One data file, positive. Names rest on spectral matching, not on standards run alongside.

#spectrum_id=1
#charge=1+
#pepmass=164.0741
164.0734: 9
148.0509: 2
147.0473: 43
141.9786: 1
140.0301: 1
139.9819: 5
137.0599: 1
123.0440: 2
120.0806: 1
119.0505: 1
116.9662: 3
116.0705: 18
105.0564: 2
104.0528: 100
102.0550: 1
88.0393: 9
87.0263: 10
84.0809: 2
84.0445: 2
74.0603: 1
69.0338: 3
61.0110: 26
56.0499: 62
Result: Methionine methyl ester, C6H13NO2S, [M+H]+, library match (level 2). SMILES NC(CCSC)C(=O)OC. Compound class: Carboxylic acids and derivatives. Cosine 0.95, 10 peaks. RT = 28 s.
Peak formulas, by exact mass: 164.0734 precursor; 147.0473 C6H11O2S+ (NH3 lost); 116.0705 C5H10NO2+ (CH4S lost); 104.0528 C4H10NS+ (C2H4O2 lost); 88.0393 C3H6NO2+ (C3H8S lost); 87.0263 C4H7S+ (C2H7NO2 lost); 84.0445 C4H6NO+ (C2H8OS lost); 61.0110 C2H5S+; 56.0499 C3H6N+

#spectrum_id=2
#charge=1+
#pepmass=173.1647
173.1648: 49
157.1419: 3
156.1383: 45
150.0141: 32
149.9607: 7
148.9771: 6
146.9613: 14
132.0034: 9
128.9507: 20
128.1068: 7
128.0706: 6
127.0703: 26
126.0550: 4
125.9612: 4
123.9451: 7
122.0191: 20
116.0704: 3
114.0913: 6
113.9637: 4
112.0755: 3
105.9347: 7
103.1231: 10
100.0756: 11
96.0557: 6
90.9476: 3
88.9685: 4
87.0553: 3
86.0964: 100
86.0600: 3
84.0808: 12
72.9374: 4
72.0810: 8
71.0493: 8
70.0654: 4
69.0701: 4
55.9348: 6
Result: Ion C9H21N2O+, likely [M+H]+ of C9H20N2O; structure open. (p = 0.94). RT = 29 s.
Peak formulas, by exact mass: 173.1648 precursor; 156.1383 C9H18NO+ (NH3 lost); 128.1068 C7H14NO+ (C2H7N lost); 114.0913 C6H12NO+ (C3H9N lost); 103.1231 C5H15N2+ (C4H6O lost); 100.0756 C5H10NO+ (C4H11N lost); 86.0964 C5H12N+ (C4H9NO lost); 84.0808 C5H10N+ (C4H11NO lost); 72.0810 C4H10N+; 71.0493 C4H7O+; 69.0701 C5H9+

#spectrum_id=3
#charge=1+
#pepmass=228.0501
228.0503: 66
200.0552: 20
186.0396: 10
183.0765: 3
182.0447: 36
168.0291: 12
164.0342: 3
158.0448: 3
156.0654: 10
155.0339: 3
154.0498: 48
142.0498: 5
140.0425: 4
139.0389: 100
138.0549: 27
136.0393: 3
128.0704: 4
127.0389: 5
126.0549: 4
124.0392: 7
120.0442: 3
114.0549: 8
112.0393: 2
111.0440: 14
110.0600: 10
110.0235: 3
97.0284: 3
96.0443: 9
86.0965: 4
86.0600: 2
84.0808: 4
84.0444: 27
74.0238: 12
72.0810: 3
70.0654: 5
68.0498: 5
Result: The ion is C9H10NO6+. Likely class: Carboxylic acids and derivatives. (p = 0.99). RT = 30 s.
Peak formulas, by exact mass: 228.0503 precursor; 200.0552 C8H10NO5+ (CO lost); 186.0396 C7H8NO5+ (C2H2O lost); 182.0447 C8H8NO4+ (CH2O2 lost); 168.0291 C7H6NO4+ (C2H4O2 lost); 156.0654 C7H10NO3+ (C2O3 lost); 154.0498 C7H8NO3+ (C2H2O3 lost); 142.0498 C6H8NO3+ (C3H2O3 lost); 139.0389 C7H7O3+ (C2H3NO3 lost); 138.0549 C7H8NO2+ (C2H2O4 lost); 127.0389 C6H7O3+; 126.0549 C6H8NO2+; 124.0392 C6H6NO2+; 114.0549 C5H8NO2+; 111.0440 C6H7O2+; 110.0600 C6H8NO+; 96.0443 C5H6NO+; 84.0444 C4H6NO+; 74.0238 C2H4NO2+; 68.0498 C4H6N+

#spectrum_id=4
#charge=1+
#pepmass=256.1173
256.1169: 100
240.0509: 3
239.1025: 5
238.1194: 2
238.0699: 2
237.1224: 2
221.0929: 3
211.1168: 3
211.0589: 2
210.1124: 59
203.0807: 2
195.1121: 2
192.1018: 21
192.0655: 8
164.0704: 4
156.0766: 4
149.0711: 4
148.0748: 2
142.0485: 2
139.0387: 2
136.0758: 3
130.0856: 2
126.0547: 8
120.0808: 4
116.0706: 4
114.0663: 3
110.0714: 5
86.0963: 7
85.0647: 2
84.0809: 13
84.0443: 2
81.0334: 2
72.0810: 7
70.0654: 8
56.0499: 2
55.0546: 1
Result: Ion formula probably C12H18NO5+. Likely class: Carboxylic acids and derivatives. (p = 0.70). RT = 31 s.
Peak formulas, by exact mass: 256.1169 precursor; 210.1124 C11H16NO3+ (CH2O2 lost); 192.1018 C11H14NO2+ (CH2O2 + H2O lost); 192.0655 C10H10NO3+ (C2H8O2 lost); 164.0704 C9H10NO2+ (C3H8O3 lost); 136.0758 C8H10NO+; 130.0856 C6H12NO2+; 126.0547 C6H8NO2+; 120.0808 C8H10N+; 116.0706 C5H10NO2+; 86.0963 C5H12N+; 84.0809 C5H10N+; 72.0810 C4H10N+; 70.0654 C4H8N+

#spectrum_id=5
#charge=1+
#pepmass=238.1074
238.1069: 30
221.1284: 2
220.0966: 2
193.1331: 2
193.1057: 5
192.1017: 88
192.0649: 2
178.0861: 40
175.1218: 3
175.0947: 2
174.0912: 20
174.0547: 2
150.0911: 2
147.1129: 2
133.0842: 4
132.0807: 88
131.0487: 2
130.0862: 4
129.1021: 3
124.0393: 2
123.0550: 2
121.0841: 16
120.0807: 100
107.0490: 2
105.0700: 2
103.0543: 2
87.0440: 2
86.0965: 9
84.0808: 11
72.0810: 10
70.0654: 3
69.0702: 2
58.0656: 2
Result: Ion C12H16NO4+, likely [M+H]+ of C12H15NO4; structure open. Likely class: Carboxylic acids and derivatives. (p = 0.99). RT = 35 s.
Structure candidates for C12H15NO4 [M+H]+, most likely first: 2-[(2-methoxyacetyl)amino]-3-phenylpropanoic acid, COCC(=O)NC(Cc1ccccc1)C(=O)O 0.10; 2-(2-carboxyethylamino)-3-phenylpropanoic acid, O=C(O)CCNC(Cc1ccccc1)C(=O)O (in silico) 0.05; something else 0.85
Peak formulas, by exact mass: 238.1069 precursor; 192.1017 C11H14NO2+ (CH2O2 lost); 178.0861 C10H12NO2+ (C2H4O2 lost); 174.0912 C11H12NO+ (CH2O2 + H2O lost); 132.0807 C9H10N+; 120.0807 C8H10N+; 86.0965 C5H12N+; 84.0808 C5H10N+; 72.0810 C4H10N+

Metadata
Source: Mus musculus
MS platform: Q Exactive
Preparation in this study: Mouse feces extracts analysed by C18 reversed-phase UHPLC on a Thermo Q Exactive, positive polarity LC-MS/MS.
This injection: medium: normal chow diet; genotype: wild type; material: feces
Title: SEED - Fpr1
Tags: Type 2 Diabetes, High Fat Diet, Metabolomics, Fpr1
